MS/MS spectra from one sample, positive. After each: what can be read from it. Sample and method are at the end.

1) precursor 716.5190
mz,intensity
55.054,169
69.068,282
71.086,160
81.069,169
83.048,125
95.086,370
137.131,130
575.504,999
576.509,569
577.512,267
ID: Fragments are those of a phosphatidylethanolamine. Mass fits PE 34:2, C39H74NO8P, as [M+H]+. Retention time: 1112 s.
Peaks:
- 575.504: C37H67O4+
- 95.086: C7H11+
- 81.069: C6H9+
- 71.086: C5H11+
- 55.054: C4H7+

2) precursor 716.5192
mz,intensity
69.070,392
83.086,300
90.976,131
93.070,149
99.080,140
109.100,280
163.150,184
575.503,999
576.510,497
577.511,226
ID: [M+H]+ of PE 34:2, C39H74NO8P (rule-based lipid annotation). Retention time: 1112 s.
Peaks:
- 576.510: C33H71NO4P+
- 575.503: C37H67O4+
- 99.080: C6H11O+
- 93.070: C7H9+
- 83.086: C6H11+
- 69.070: C5H9+

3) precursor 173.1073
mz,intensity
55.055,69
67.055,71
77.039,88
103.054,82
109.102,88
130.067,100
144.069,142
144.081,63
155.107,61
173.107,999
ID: The ion is C11H13N2+. Estimated probability 0.98. Retention time: 1114 s.
Peaks:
- 173.107: precursor
- 144.081: C10H10N+ (CH3N lost)
- 144.069: C9H8N2+•
- 103.054: C8H7+ (C3H6N2 lost)
- 77.039: C6H5+ (C5H8N2 lost)
- 67.055: C5H7+

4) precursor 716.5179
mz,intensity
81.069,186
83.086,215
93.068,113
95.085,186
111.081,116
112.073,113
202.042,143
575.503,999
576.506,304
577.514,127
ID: [M+H]+ of PE 34:2, C39H74NO8P (rule-based lipid annotation). Retention time: 1114 s.
Peaks:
- 575.503: C37H67O4+
- 111.081: C7H11O+
- 83.086: C6H11+

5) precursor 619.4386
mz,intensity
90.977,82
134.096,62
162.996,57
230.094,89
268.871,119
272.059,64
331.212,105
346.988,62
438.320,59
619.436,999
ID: Not annotated. Retention time: 1116 s.

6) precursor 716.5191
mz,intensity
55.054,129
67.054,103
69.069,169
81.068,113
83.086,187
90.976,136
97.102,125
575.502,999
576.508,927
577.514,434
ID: Fragments are those of a phosphatidylethanolamine. Mass fits PE 34:2, C39H74NO8P, as [M+H]+. Retention time: 1117 s.
Peaks:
- 575.502: C37H67O4+
- 97.102: C7H13+
- 83.086: C6H11+
- 67.054: C5H7+
- 55.054: C4H7+

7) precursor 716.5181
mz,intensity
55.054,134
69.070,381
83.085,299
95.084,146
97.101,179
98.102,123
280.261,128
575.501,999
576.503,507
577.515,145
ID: PE 34:2, C39H74NO8P, [M+H]+; phosphatidylethanolamine by its class-specific fragments. Retention time: 1118 s.
Peaks:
- 575.501: C37H67O4+
- 97.101: C7H13+
- 83.085: C6H11+
- 69.070: C5H9+
- 55.054: C4H7+

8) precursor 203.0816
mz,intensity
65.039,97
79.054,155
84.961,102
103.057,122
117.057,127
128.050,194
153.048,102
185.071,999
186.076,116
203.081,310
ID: C11H11N2O2+; most likely C11H10N2O2 as [M+H]+. No structure assigned. Estimated probability 0.92. Retention time: 1121 s.
Peaks:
- 203.081: precursor
- 185.071: C11H9N2O+ (H2O lost)
- 128.050: C9H6N+ (C2H5NO2 lost)
- 117.057: C8H7N+•
- 79.054: C6H7+
- 65.039: C5H5+
Ranked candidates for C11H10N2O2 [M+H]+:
- 0.39 Vasicinone, O=c1c2ccccc2nc2n1CCC2O
- 0.06 5-[hydroxy(phenyl)methyl]-1H-imidazole-2-carbaldehyde, O=Cc1ncc(C(O)c2ccccc2)[nH]1
- 0.55 not listed

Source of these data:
Sample origin: Pseudomonas aeruginosa
Mass spectrometer: timsTOF Pro
Material: bacterial cell pellet
Time: grown to OD600 about 2
Method: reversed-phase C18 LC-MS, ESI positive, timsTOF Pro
Strain: isolate F2224
Medium: LB medium
Extract: methanol
Project: Pseudomonas aeruginosa clinical isolates
Keywords: Pseudomonas aeruginosa
Accession: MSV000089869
